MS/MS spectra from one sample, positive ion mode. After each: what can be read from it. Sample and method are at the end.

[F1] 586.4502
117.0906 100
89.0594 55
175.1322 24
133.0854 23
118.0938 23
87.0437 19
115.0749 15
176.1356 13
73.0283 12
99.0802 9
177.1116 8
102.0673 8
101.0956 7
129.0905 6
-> Ion C29H64NO10+, likely [M+NH4]+ of C29H60O10; structure open. Class: Organooxygen compounds. Estimated probability 0.94. Retention 1422 s.
Peak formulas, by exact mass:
73.0283 = C3H5O2+
87.0437 = C4H7O2+
89.0594 = C4H9O2+
99.0802 = C6H11O+
101.0956 = C6H13O+
115.0749 = C6H11O2+
117.0906 = C6H13O2+
129.0905 = C7H13O2+
133.0854 = C6H13O3+
175.1322 = C9H19O3+
177.1116 = C8H17O4+

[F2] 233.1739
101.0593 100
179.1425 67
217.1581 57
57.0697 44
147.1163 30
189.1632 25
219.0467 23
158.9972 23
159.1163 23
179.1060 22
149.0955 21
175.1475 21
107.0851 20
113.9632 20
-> Composition C12H25O4+; not identified further. Estimated probability 0.91. Retention 1427 s.
Peak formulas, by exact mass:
57.0697 = C4H9+
101.0593 = C5H9O2+
107.0851 = C8H11+
147.1163 = C11H15+ (CH10O4 lost)
149.0955 = C10H13O+ (C2H12O3 lost)
179.1425 = C12H19O+ (3 H2O lost)

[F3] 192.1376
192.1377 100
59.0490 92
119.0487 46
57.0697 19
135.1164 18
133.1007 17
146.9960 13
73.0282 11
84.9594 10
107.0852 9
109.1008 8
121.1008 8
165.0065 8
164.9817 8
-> Composition C12H18NO+; not identified further. Estimated probability 1.00. Retention 1450 s.
Peak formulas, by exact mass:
57.0697 = C4H9+
59.0490 = C3H7O+
107.0852 = C8H11+ (C4H7NO lost)
109.1008 = C8H13+ (C4H5NO lost)
119.0487 = C8H7O+ (C4H11N lost)
121.1008 = C9H13+ (C3H5NO lost)
133.1007 = C10H13+ (C2H5NO lost)
135.1164 = C10H15+ (C2H3NO lost)
192.1377 = precursor

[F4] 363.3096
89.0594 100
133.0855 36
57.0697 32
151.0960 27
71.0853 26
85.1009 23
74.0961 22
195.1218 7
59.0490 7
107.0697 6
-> Composition C20H43O5+; not identified further. Class: Organooxygen compounds. Estimated probability 0.99. Retention 1461 s.
Peak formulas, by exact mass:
57.0697 = C4H9+
59.0490 = C3H7O+
71.0853 = C5H11+
85.1009 = C6H13+
107.0697 = C4H11O3+
151.0960 = C6H15O4+
195.1218 = C8H19O5+

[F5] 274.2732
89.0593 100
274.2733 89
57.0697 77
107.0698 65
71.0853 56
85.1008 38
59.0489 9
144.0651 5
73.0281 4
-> Composition C16H36NO2+; not identified further. Estimated probability 1.00. Retention 1464 s.
Peak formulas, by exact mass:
57.0697 = C4H9+
59.0489 = C3H7O+
71.0853 = C5H11+
73.0281 = C3H5O2+
85.1008 = C6H13+
274.2733 = precursor

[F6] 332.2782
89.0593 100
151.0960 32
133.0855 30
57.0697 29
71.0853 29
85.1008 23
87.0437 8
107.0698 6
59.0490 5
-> Composition C18H38NO4+; not identified further. Another ion of the same compound would help confirm this. Estimated probability 0.95. Retention 1491 s.
Peak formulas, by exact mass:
57.0697 = C4H9+
59.0490 = C3H7O+
71.0853 = C5H11+
85.1008 = C6H13+
87.0437 = C4H7O2+
107.0698 = C4H11O3+
151.0960 = C6H15O4+

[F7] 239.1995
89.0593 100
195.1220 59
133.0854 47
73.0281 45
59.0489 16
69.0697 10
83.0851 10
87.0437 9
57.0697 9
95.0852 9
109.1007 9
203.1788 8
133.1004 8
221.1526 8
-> Ion C15H27O2+, likely [M+H]+ of C15H26O2; structure open. Estimated probability 0.98. Retention 1498 s.
Peak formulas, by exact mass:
57.0697 = C4H9+
59.0489 = C3H7O+
69.0697 = C5H9+
73.0281 = C3H5O2+
83.0851 = C6H11+
87.0437 = C4H7O2+
95.0852 = C7H11+
109.1007 = C8H13+
203.1788 = C15H23+ (2 H2O lost)

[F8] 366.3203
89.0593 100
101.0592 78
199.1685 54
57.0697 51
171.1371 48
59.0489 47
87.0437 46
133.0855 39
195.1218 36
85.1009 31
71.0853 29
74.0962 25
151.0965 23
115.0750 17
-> Composition C19H44NO5+; not identified further. Class: Organooxygen compounds. Estimated probability 0.99. Retention 1499 s.
Peak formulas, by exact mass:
57.0697 = C4H9+
59.0489 = C3H7O+
71.0853 = C5H11+
85.1009 = C6H13+
87.0437 = C4H7O2+
101.0592 = C5H9O2+
115.0750 = C6H11O2+
151.0965 = C6H15O4+
171.1371 = C10H19O2+
195.1218 = C8H19O5+
199.1685 = C12H23O2+

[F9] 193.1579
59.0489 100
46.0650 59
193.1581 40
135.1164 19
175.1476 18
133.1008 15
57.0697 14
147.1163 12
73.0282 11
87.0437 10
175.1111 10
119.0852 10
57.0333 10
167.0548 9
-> Composition C13H21O+; not identified further. Estimated probability 1.00. Retention 1533 s.
Peak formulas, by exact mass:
57.0333 = C3H5O+
57.0697 = C4H9+
59.0489 = C3H7O+
119.0852 = C9H11+ (C4H10O lost)
133.1008 = C10H13+ (C3H8O lost)
135.1164 = C10H15+ (C3H6O lost)
147.1163 = C11H15+ (C2H6O lost)
175.1476 = C13H19+ (H2O lost)
193.1581 = precursor

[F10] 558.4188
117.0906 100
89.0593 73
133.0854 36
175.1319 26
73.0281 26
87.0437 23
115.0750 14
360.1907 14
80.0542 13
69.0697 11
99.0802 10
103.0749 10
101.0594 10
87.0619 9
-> Ion C27H60NO10+, likely [M+NH4]+ of C27H56O10; structure open. Estimated probability 0.94. Retention 1549 s.
Peak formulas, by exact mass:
69.0697 = C5H9+
73.0281 = C3H5O2+
87.0437 = C4H7O2+
89.0593 = C4H9O2+
99.0802 = C6H11O+
101.0594 = C5H9O2+
103.0749 = C5H11O2+
115.0750 = C6H11O2+
117.0906 = C6H13O2+
133.0854 = C6H13O3+
175.1319 = C9H19O3+

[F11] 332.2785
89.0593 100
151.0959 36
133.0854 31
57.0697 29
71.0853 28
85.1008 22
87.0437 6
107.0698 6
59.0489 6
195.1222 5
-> Composition C18H38NO4+; not identified further. Another ion of the same compound would help confirm this. Estimated probability 0.94. Retention 1557 s.
Peak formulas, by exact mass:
57.0697 = C4H9+
59.0489 = C3H7O+
71.0853 = C5H11+
85.1008 = C6H13+
87.0437 = C4H7O2+
107.0698 = C4H11O3+
151.0959 = C6H15O4+

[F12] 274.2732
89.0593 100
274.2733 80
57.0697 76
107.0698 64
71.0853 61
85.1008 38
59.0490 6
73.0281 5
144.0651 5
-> Composition C16H36NO2+; not identified further. Estimated probability 1.00. Retention 1562 s.
Peak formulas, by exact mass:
57.0697 = C4H9+
59.0490 = C3H7O+
71.0853 = C5H11+
73.0281 = C3H5O2+
85.1008 = C6H13+
274.2733 = precursor

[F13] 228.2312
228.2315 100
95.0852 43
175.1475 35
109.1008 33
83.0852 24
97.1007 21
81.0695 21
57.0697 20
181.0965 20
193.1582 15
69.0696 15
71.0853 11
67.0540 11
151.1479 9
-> Ion C14H30NO+, likely [M+H]+ of C14H29NO; structure open. Estimated probability 0.93. Retention 1597 s.
Peak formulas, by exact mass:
57.0697 = C4H9+
67.0540 = C5H7+
69.0696 = C5H9+
71.0853 = C5H11+
81.0695 = C6H9+
83.0852 = C6H11+
95.0852 = C7H11+
97.1007 = C7H13+
109.1008 = C8H13+
151.1479 = C11H19+ (C3H11NO lost)
228.2315 = precursor
Chance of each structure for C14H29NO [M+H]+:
2-aminotetradec-3-en-1-ol, CCCCCCCCCCC=CC(N)CO 13%
none of these 87%

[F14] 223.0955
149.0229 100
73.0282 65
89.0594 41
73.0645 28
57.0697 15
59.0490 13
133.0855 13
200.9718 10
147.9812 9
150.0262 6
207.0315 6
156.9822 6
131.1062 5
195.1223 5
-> Ion C12H15O4+, likely [M+H]+ of C12H14O4; structure open. Estimated probability 0.97. Retention 1599 s.
Peak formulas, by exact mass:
57.0697 = C4H9+
59.0490 = C3H7O+
73.0282 = C3H5O2+
73.0645 = C4H9O+
89.0594 = C4H9O2+
149.0229 = C8H5O3+ (C4H10O lost)

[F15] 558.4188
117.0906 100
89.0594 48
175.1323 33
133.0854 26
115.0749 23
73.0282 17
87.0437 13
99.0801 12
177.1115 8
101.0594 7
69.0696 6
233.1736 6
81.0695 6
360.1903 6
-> Ion C27H60NO10+, likely [M+NH4]+ of C27H56O10; structure open. Estimated probability 0.94. Retention 1620 s.
Peak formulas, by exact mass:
69.0696 = C5H9+
73.0282 = C3H5O2+
81.0695 = C6H9+
87.0437 = C4H7O2+
89.0594 = C4H9O2+
99.0801 = C6H11O+
101.0594 = C5H9O2+
115.0749 = C6H11O2+
117.0906 = C6H13O2+
133.0854 = C6H13O3+
175.1323 = C9H19O3+
177.1115 = C8H17O4+
233.1736 = C12H25O4+

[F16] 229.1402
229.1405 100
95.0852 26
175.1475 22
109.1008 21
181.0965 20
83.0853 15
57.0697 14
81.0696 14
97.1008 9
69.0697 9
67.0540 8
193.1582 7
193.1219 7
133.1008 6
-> Ion C10H22NaO4+, likely [M+Na]+ of C10H22O4; structure open. Class: Organooxygen compounds. Another ion of the same compound would help confirm this. Estimated probability 0.90. Retention 1625 s.
Peak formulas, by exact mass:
57.0697 = C4H9+
67.0540 = C5H7+
69.0697 = C5H9+
81.0696 = C6H9+
83.0853 = C6H11+
95.0852 = C7H11+
97.1008 = C7H13+
109.1008 = C8H13+
133.1008 = C10H13+ (H9NaO4 lost)
229.1405 = precursor

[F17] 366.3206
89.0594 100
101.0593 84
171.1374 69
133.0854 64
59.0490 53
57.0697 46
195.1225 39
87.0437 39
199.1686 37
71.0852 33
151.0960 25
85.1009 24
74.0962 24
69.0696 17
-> Composition C19H44NO5+; not identified further. Class: Organooxygen compounds. Estimated probability 0.99. Retention 1649 s.
Peak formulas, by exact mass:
57.0697 = C4H9+
59.0490 = C3H7O+
69.0696 = C5H9+
71.0852 = C5H11+
85.1009 = C6H13+
87.0437 = C4H7O2+
101.0593 = C5H9O2+
151.0960 = C6H15O4+
171.1374 = C10H19O2+
195.1225 = C8H19O5+
199.1686 = C12H23O2+

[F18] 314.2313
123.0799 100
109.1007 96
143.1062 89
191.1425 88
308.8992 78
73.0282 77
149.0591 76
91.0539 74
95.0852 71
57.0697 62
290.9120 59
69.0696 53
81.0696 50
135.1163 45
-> Composition C17H32NO4+; not identified further. Estimated probability 0.91. Retention 1658 s.
Peak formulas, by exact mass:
57.0697 = C4H9+
69.0696 = C5H9+
73.0282 = C3H5O2+
81.0696 = C6H9+
91.0539 = C7H7+
95.0852 = C7H11+
109.1007 = C8H13+
123.0799 = C8H11O+
135.1163 = C10H15+
143.1062 = C8H15O2+
149.0591 = C9H9O2+

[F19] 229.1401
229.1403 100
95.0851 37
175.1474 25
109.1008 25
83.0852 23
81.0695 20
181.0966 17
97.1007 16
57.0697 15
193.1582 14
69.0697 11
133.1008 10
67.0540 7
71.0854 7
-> Ion C10H22NaO4+, likely [M+Na]+ of C10H22O4; structure open. Class: Organooxygen compounds. Another ion of the same compound would help confirm this. Estimated probability 0.92. Retention 1709 s.
Peak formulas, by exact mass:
57.0697 = C4H9+
67.0540 = C5H7+
69.0697 = C5H9+
71.0854 = C5H11+
81.0695 = C6H9+
83.0852 = C6H11+
95.0851 = C7H11+
97.1007 = C7H13+
109.1008 = C8H13+
133.1008 = C10H13+ (H9NaO4 lost)
229.1403 = precursor

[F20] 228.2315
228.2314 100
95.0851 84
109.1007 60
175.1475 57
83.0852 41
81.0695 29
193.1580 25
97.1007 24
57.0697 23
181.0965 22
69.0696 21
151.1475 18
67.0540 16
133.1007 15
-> Composition C14H30NO+; not identified further. Estimated probability 0.97. Retention 1718 s.
Peak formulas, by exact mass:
57.0697 = C4H9+
67.0540 = C5H7+
69.0696 = C5H9+
81.0695 = C6H9+
83.0852 = C6H11+
95.0851 = C7H11+
97.1007 = C7H13+
109.1007 = C8H13+
151.1475 = C11H19+ (C3H11NO lost)
228.2314 = precursor

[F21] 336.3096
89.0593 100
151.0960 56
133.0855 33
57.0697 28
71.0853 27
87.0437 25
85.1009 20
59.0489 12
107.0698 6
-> [M+NH4]+ of C18H38O4: Triethylene Glycol Monododecyl Ether, CCCCCCCCCCCCOCCOCCOCCO, or an isomer much like it. Class: Organooxygen compounds. Estimated probability 0.91. Retention 1756 s.
Peak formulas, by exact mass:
57.0697 = C4H9+
59.0489 = C3H7O+
71.0853 = C5H11+
85.1009 = C6H13+
87.0437 = C4H7O2+
107.0698 = C4H11O3+
151.0960 = C6H15O4+
Chance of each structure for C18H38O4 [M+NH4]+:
Triethylene Glycol Monododecyl Ether, CCCCCCCCCCCCOCCOCCOCCO 34%
2-[2-[2-(10-methylundecoxy)ethoxy]ethoxy]ethanol, CC(C)CCCCCCCCCOCCOCCOCCO 6%
2-[2-[2-(3-methylundecoxy)ethoxy]ethoxy]ethanol, CCCCCCCCC(C)CCOCCOCCOCCO 5%
2-[2-[2-(9-methylundecoxy)ethoxy]ethoxy]ethanol, CCC(C)CCCCCCCCOCCOCCOCCO 4%
2-[2-[2-(5-methylundecoxy)ethoxy]ethoxy]ethanol, CCCCCCC(C)CCCCOCCOCCOCCO 3%
none of these 48%

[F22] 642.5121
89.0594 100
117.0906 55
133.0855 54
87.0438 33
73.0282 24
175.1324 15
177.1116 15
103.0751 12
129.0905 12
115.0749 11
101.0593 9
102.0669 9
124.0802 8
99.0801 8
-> Ion C33H72NO10+, likely [M+NH4]+ of C33H68O10; structure open. Class: Organooxygen compounds. Estimated probability 0.95. Retention 1871 s.
Peak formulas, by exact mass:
73.0282 = C3H5O2+
87.0438 = C4H7O2+
89.0594 = C4H9O2+
99.0801 = C6H11O+
101.0593 = C5H9O2+
103.0751 = C5H11O2+
115.0749 = C6H11O2+
117.0906 = C6H13O2+
129.0905 = C7H13O2+
133.0855 = C6H13O3+
175.1324 = C9H19O3+
177.1116 = C8H17O4+

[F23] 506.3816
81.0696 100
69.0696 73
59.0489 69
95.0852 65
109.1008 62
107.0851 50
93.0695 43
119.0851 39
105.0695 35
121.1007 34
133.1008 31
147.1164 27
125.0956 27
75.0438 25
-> Composition C30H52NO5+; not identified further. Estimated probability 0.95. Retention 2039 s.
Peak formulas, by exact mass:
59.0489 = C3H7O+
69.0696 = C5H9+
75.0438 = C3H7O2+
81.0696 = C6H9+
93.0695 = C7H9+
95.0852 = C7H11+
105.0695 = C8H9+
107.0851 = C8H11+
109.1008 = C8H13+
119.0851 = C9H11+
121.1007 = C9H13+
125.0956 = C8H13O+
133.1008 = C10H13+
147.1164 = C11H15+

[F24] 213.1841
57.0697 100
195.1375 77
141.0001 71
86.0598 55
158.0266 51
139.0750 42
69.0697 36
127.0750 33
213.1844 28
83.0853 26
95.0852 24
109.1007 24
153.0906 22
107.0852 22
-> Ion C13H25O2+, likely [M+H]+ of C13H24O2; structure open. Estimated probability 0.99. Retention 2041 s.
Peak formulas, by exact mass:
57.0697 = C4H9+
69.0697 = C5H9+
83.0853 = C6H11+
95.0852 = C7H11+
107.0852 = C8H11+
109.1007 = C8H13+
127.0750 = C7H11O2+ (C6H14 lost)
213.1844 = precursor

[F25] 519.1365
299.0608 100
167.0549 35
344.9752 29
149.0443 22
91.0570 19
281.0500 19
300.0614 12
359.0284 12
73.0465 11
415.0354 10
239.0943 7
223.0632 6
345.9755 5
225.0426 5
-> Not annotated. Retention 2047 s.

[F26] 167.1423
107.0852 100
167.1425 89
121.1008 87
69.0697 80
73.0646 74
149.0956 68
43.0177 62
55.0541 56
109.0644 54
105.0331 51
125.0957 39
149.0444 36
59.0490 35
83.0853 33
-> Composition C11H19O+; not identified further. Estimated probability 1.00. Retention 2047 s.
Peak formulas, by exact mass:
43.0177 = C2H3O+
55.0541 = C4H7+
59.0490 = C3H7O+
69.0697 = C5H9+ (C6H10O lost)
73.0646 = C4H9O+ (C7H10 lost)
83.0853 = C6H11+ (C5H8O lost)
107.0852 = C8H11+ (C3H8O lost)
109.0644 = C7H9O+ (C4H10 lost)
121.1008 = C9H13+ (C2H6O lost)
125.0957 = C8H13O+ (C3H6 lost)
167.1425 = precursor

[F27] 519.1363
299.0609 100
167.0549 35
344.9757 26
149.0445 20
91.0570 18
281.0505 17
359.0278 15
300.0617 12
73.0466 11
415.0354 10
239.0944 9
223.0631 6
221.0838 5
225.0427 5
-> No annotation. Retention 2049 s.

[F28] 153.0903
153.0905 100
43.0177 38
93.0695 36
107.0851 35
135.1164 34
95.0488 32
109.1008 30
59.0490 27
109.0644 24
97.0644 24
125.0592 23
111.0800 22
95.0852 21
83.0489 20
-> Composition C9H13O2+; not identified further. Estimated probability 1.00. Retention 2061 s.
Peak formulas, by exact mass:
43.0177 = C2H3O+
59.0490 = C3H7O+ (C6H6O lost)
83.0489 = C5H7O+ (C4H6O lost)
93.0695 = C7H9+ (C2H4O2 lost)
95.0488 = C6H7O+ (C3H6O lost)
95.0852 = C7H11+ (C2H2O2 lost)
97.0644 = C6H9O+ (C3H4O lost)
107.0851 = C8H11+ (CH2O2 lost)
109.0644 = C7H9O+ (C2H4O lost)
109.1008 = C8H13+ (CO2 lost)
111.0800 = C7H11O+ (C2H2O lost)
125.0592 = C7H9O2+ (C2H4 lost)
153.0905 = precursor

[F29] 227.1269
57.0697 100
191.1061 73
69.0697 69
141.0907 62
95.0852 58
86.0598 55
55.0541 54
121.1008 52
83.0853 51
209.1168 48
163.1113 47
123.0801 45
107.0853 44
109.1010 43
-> Ion C12H19O4+, likely [M+H]+ of C12H18O4; structure open. Estimated probability 0.94. Retention 2066 s.
Peak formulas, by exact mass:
55.0541 = C4H7+
57.0697 = C4H9+
69.0697 = C5H9+
83.0853 = C6H11+
95.0852 = C7H11+
107.0853 = C8H11+
109.1010 = C8H13+
121.1008 = C9H13+
123.0801 = C8H11O+
141.0907 = C8H13O2+ (C4H6O2 lost)
163.1113 = C11H15O+ (CH2O2 + H2O lost)
191.1061 = C12H15O2+ (2 H2O lost)
209.1168 = C12H17O3+ (H2O lost)

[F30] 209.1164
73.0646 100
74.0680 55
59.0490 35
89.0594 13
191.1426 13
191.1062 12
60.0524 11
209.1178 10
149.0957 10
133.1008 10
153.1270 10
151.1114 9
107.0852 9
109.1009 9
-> Composition C12H17O3+; not identified further. Estimated probability 1.00. Retention 2077 s.
Peak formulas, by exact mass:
59.0490 = C3H7O+
73.0646 = C4H9O+
107.0852 = C8H11+
109.1009 = C8H13+
133.1008 = C10H13+ (C2H4O3 lost)
149.0957 = C10H13O+ (C2H4O2 lost)
151.1114 = C10H15O+ (C2H2O2 lost)
153.1270 = C10H17O+ (C2O2 lost)
191.1062 = C12H15O2+ (H2O lost)
209.1178 = precursor

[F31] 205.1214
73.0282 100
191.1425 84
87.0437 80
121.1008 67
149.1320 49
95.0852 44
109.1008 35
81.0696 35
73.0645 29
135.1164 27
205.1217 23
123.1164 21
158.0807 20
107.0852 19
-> Composition C13H17O2+; not identified further. Estimated probability 0.99. Retention 2082 s.
Peak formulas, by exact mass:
73.0282 = C3H5O2+
73.0645 = C4H9O+
81.0696 = C6H9+
87.0437 = C4H7O2+
95.0852 = C7H11+
107.0852 = C8H11+ (C5H6O2 lost)
109.1008 = C8H13+ (C5H4O2 lost)
121.1008 = C9H13+ (C4H4O2 lost)
123.1164 = C9H15+ (C4H2O2 lost)
135.1164 = C10H15+ (C3H2O2 lost)
149.1320 = C11H17+ (C2O2 lost)
205.1217 = precursor

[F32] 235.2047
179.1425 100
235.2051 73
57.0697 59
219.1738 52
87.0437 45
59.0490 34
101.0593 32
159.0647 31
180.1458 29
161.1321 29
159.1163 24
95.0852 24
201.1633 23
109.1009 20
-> Ion C16H27O+, likely [M+H]+ of C16H26O; structure open. Estimated probability 0.95. Retention 2083 s.
Peak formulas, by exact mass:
57.0697 = C4H9+
59.0490 = C3H7O+
95.0852 = C7H11+
109.1009 = C8H13+
161.1321 = C12H17+ (C4H10O lost)
179.1425 = C12H19O+ (C4H8 lost)
201.1633 = C15H21+ (CH6O lost)
219.1738 = C15H23O+ (CH4 lost)
235.2051 = precursor

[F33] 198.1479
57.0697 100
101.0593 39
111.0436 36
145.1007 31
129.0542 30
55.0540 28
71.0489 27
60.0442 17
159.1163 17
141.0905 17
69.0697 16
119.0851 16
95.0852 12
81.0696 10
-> Composition C11H20NO2+; not identified further. Estimated probability 0.96. Retention 2084 s.
Peak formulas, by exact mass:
55.0540 = C4H7+
57.0697 = C4H9+
69.0697 = C5H9+
71.0489 = C4H7O+
81.0696 = C6H9+
95.0852 = C7H11+
101.0593 = C5H9O2+ (C6H11N lost)
111.0436 = C6H7O2+ (C5H13N lost)
119.0851 = C9H11+ (C2H9NO2 lost)
141.0905 = C8H13O2+ (C3H7N lost)
145.1007 = C11H13+ (2 H2O + NH3 lost)

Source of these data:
Source: Archangium primigenium
Acquired on: Orbitrap Fusion
Sample metadata: method: Orbitrap Fusion
Title: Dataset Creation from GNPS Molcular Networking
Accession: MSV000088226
